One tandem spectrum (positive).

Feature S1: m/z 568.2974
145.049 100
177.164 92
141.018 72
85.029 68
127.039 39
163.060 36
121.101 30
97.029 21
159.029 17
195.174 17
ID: Ion C25H46NO13+, likely [M+NH4]+ of C25H42O13; structure open. Retention 4.3 min.
Annotated peaks: 85.029 = C4H5O2+; 97.029 = C5H5O2+; 121.101 = C9H13+; 127.039 = C6H7O3+; 141.018 = C6H5O4+; 145.049 = C6H9O4+; 159.029 = C6H7O5+; 163.060 = C6H11O5+; 177.164 = C13H21+; 195.174 = C13H23O+

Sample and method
Source: Symphyotrichum dumosum
Mass spectrometer: Orbitrap Fusion
Sample: setting: botanical garden, adult live plants; material: leaf
Title: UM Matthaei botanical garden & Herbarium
Tags: Plant peptides
